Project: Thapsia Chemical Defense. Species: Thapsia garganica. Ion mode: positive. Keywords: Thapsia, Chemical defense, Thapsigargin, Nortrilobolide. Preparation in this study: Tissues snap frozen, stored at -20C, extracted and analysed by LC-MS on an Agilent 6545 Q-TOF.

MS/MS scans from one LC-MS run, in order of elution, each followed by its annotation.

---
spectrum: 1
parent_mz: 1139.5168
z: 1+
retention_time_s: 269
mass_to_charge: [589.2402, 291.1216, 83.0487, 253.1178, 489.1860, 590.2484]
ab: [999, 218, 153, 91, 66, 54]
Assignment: Not annotated.

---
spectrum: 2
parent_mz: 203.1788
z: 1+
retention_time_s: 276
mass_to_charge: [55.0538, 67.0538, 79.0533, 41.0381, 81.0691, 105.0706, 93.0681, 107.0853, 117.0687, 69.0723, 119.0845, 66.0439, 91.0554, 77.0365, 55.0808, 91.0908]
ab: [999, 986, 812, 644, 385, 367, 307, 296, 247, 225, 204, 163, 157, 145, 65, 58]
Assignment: The ion is C15H23+. (p = 0.92).
Peaks: 41.0381 C3H5+ | 55.0538 C4H7+ | 67.0538 C5H7+ | 79.0533 C6H7+ | 81.0691 C6H9+ | 105.0706 C8H9+ | 107.0853 C8H11+ | 117.0687 C9H9+ | 119.0845 C9H11+

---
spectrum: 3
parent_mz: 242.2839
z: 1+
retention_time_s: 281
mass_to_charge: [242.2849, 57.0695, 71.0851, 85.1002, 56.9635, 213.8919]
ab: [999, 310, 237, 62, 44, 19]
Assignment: The ion is C16H36N+. Class: Organonitrogen compounds. (p = 1.00).
Peaks: 57.0695 C4H9+ | 71.0851 C5H11+ | 85.1002 C6H13+ | 242.2849 C16H36N+ precursor

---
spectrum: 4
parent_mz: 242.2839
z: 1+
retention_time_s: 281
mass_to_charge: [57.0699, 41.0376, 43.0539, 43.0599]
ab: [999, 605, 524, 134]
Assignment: The ion is C16H36N+. Class: Organonitrogen compounds. (p = 1.00).
Peaks: 41.0376 C3H5+ | 43.0539 C3H7+ | 57.0699 C4H9+

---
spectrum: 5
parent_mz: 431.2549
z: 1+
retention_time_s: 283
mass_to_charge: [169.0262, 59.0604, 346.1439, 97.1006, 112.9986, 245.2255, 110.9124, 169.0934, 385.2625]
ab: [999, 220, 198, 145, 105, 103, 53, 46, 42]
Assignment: The ion is C22H40O6P+. Another ion of the same compound would help confirm this. (p = 0.93).
Peaks: 97.1006 C7H13+ | 112.9986 CH6O4P+ | 169.0262 C4H10O5P+ | 245.2255 C18H29+

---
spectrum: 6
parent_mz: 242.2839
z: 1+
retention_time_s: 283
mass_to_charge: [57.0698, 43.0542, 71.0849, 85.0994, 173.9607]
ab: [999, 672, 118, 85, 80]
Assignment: The ion is C16H36N+. Class: Organonitrogen compounds. (p = 1.00).
Peaks: 43.0542 C3H7+ | 57.0698 C4H9+ | 71.0849 C5H11+

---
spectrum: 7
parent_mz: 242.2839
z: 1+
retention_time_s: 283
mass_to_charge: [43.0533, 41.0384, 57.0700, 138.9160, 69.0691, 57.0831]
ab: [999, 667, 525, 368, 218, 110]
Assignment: The ion is C16H36N+. Class: Organonitrogen compounds. (p = 1.00).
Peaks: 41.0384 C3H5+ | 43.0533 C3H7+ | 57.0700 C4H9+ | 69.0691 C5H9+

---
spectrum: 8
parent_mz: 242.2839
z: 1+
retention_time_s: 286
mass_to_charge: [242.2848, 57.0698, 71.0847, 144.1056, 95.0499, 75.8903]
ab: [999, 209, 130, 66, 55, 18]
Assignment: The ion is C16H36N+. Class: Organonitrogen compounds. (p = 1.00).
Peaks: 57.0698 C4H9+ | 71.0847 C5H11+ | 242.2848 C16H36N+ precursor

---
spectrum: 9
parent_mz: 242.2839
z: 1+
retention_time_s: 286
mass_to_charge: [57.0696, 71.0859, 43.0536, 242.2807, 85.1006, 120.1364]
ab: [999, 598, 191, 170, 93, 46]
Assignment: The ion is C16H36N+. Class: Organonitrogen compounds. (p = 1.00).
Peaks: 43.0536 C3H7+ | 57.0696 C4H9+ | 71.0859 C5H11+ | 85.1006 C6H13+ | 242.2807 C16H36N+ precursor

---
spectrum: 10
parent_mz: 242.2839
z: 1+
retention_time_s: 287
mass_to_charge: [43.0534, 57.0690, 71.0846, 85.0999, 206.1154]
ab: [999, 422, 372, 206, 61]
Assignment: The ion is C16H36N+. Class: Organonitrogen compounds. (p = 1.00).
Peaks: 43.0534 C3H7+ | 57.0690 C4H9+ | 71.0846 C5H11+ | 85.0999 C6H13+

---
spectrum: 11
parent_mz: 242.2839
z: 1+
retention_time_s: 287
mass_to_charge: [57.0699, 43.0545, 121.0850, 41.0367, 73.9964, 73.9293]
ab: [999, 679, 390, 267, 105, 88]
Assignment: The ion is C16H36N+. Class: Organonitrogen compounds. (p = 1.00).
Peaks: 43.0545 C3H7+ | 57.0699 C4H9+

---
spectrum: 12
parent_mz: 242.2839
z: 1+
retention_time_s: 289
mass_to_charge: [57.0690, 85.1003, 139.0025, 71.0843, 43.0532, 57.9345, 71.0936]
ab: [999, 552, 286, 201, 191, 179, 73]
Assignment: The ion is C16H36N+. Class: Organonitrogen compounds. (p = 1.00).
Peaks: 43.0532 C3H7+ | 57.0690 C4H9+ | 71.0843 C5H11+ | 85.1003 C6H13+

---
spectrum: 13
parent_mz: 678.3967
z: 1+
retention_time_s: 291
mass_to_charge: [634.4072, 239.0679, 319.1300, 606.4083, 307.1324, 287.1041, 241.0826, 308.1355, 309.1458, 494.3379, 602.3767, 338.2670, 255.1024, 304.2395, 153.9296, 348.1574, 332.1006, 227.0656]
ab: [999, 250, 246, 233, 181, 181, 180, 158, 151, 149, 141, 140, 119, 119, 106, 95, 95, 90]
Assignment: Unassigned.

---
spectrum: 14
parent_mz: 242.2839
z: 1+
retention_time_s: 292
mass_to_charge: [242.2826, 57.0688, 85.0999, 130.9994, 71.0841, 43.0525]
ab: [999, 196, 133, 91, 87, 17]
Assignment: The ion is C16H36N+. Class: Organonitrogen compounds. (p = 1.00).
Peaks: 57.0688 C4H9+ | 71.0841 C5H11+ | 85.0999 C6H13+ | 242.2826 C16H36N+ precursor

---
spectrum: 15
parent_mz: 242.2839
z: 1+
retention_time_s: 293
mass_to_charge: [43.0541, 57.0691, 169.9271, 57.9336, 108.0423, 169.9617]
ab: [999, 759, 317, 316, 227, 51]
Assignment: The ion is C16H36N+. Class: Organonitrogen compounds. (p = 0.99).
Peaks: 43.0541 C3H7+ | 57.0691 C4H9+

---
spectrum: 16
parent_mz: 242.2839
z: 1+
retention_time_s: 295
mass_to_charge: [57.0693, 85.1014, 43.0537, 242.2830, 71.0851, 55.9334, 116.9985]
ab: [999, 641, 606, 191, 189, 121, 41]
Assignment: The ion is C16H36N+. Class: Organonitrogen compounds. (p = 1.00).
Peaks: 43.0537 C3H7+ | 57.0693 C4H9+ | 71.0851 C5H11+ | 85.1014 C6H13+ | 242.2830 C16H36N+ precursor

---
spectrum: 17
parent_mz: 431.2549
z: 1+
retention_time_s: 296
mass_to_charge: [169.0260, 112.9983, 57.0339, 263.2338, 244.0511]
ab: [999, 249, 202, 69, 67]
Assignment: The ion is C22H40O6P+. Another ion of the same compound would help confirm this. (p = 0.94).
Peaks: 57.0339 C3H5O+ | 112.9983 CH6O4P+ | 169.0260 C4H10O5P+

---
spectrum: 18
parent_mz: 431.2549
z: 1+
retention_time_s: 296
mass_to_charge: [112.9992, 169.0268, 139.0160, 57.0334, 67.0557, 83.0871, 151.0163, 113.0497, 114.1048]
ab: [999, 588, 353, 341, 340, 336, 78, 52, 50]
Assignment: The ion is C22H40O6P+. Another ion of the same compound would help confirm this. (p = 0.94).
Peaks: 57.0334 C3H5O+ | 112.9992 CH6O4P+ | 139.0160 C3H8O4P+

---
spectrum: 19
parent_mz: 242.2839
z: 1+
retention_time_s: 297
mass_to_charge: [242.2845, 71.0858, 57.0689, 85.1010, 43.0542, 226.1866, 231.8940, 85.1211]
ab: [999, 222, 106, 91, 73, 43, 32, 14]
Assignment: The ion is C16H36N+. Class: Organonitrogen compounds. (p = 1.00).
Peaks: 43.0542 C3H7+ | 57.0689 C4H9+ | 71.0858 C5H11+ | 85.1010 C6H13+ | 242.2845 C16H36N+ precursor

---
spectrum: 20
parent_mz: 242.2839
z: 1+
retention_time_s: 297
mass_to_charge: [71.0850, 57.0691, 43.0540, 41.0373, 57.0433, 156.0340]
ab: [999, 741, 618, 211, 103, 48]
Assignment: The ion is C16H36N+. Class: Organonitrogen compounds. (p = 1.00).
Peaks: 41.0373 C3H5+ | 43.0540 C3H7+ | 57.0691 C4H9+ | 71.0850 C5H11+

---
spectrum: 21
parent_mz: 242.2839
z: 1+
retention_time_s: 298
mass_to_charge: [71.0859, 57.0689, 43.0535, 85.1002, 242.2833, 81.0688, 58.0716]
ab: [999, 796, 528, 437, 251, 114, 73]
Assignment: The ion is C16H36N+. Class: Organonitrogen compounds. (p = 1.00).
Peaks: 43.0535 C3H7+ | 57.0689 C4H9+ | 71.0859 C5H11+ | 85.1002 C6H13+ | 242.2833 C16H36N+ precursor

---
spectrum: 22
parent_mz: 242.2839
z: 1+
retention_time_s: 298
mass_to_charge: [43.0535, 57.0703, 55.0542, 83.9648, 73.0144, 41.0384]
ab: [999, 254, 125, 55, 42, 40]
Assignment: The ion is C16H36N+. Class: Organonitrogen compounds. (p = 1.00).
Peaks: 41.0384 C3H5+ | 43.0535 C3H7+ | 55.0542 C4H7+ | 57.0703 C4H9+

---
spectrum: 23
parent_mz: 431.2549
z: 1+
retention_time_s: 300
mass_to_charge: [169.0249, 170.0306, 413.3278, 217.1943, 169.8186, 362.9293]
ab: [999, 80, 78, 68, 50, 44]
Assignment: The ion is C22H40O6P+. Another ion of the same compound would help confirm this. (p = 0.94).
Peaks: 169.0249 C4H10O5P+ | 217.1943 C16H25+

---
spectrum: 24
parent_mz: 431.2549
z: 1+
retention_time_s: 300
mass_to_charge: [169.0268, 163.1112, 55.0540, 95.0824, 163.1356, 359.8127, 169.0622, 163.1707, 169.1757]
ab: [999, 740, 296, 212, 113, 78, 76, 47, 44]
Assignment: The ion is C22H40O6P+. Another ion of the same compound would help confirm this. (p = 0.94).
Peaks: 55.0540 C4H7+ | 163.1112 C11H15O+ | 169.0622 C5H14O4P+

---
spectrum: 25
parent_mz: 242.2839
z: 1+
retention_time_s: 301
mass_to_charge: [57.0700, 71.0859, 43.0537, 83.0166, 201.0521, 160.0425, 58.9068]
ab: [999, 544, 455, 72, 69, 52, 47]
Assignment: The ion is C16H36N+. Class: Organonitrogen compounds. (p = 1.00).
Peaks: 43.0537 C3H7+ | 57.0700 C4H9+ | 71.0859 C5H11+

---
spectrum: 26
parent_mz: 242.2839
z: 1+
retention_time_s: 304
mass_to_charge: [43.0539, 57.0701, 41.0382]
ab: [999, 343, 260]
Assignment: The ion is C16H36N+. Class: Organonitrogen compounds. (p = 1.00).
Peaks: 41.0382 C3H5+ | 43.0539 C3H7+ | 57.0701 C4H9+

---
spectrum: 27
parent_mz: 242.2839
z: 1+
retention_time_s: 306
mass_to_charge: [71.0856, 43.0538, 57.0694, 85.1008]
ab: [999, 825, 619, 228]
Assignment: The ion is C16H36N+. Class: Organonitrogen compounds. (p = 1.00).
Peaks: 43.0538 C3H7+ | 57.0694 C4H9+ | 71.0856 C5H11+ | 85.1008 C6H13+

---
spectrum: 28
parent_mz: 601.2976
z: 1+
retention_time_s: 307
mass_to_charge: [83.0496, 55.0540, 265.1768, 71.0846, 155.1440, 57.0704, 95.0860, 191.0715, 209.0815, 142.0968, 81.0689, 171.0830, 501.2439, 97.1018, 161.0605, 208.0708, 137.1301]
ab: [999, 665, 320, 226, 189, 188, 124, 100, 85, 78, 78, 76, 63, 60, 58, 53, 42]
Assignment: Likely formula C31H46O10 ([M+Na]+, ion C31H46NaO10+). (p = 0.90).
Peaks: 55.0540 C4H7+ | 57.0704 C4H9+ | 71.0846 C5H11+ | 81.0689 C6H9+ | 83.0496 C5H7O+ | 95.0860 C7H11+ | 97.1018 C7H13+ | 209.0815 C11H13O4+ | 265.1768 C14H26NaO3+
Candidates for C31H46O10 [M+Na]+, with the chance of each: 0.22 CC=C(C)C(=O)OC(c1cc(OC)c2c(c1)OCO2)C(C)OC(=O)C(C)(O)C(C)OC(=O)CCCCCCCCC (in silico) | 0.78 none of these

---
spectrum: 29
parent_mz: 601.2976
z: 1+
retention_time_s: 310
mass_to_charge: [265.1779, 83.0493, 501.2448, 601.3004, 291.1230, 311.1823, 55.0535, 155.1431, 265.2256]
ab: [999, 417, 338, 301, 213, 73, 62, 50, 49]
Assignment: Likely formula C31H46O10 ([M+Na]+, ion C31H46NaO10+). (p = 0.92).
Peaks: 55.0535 C4H7+ | 83.0493 C5H7O+ | 155.1431 C10H19O+ | 291.1230 C16H19O5+ | 601.3004 C31H46NaO10+ precursor
Candidates for C31H46O10 [M+Na]+, with the chance of each: 0.22 CC=C(C)C(=O)OC(c1cc(OC)c2c(c1)OCO2)C(C)OC(=O)C(C)(O)C(C)OC(=O)CCCCCCCCC (in silico) | 0.78 none of these
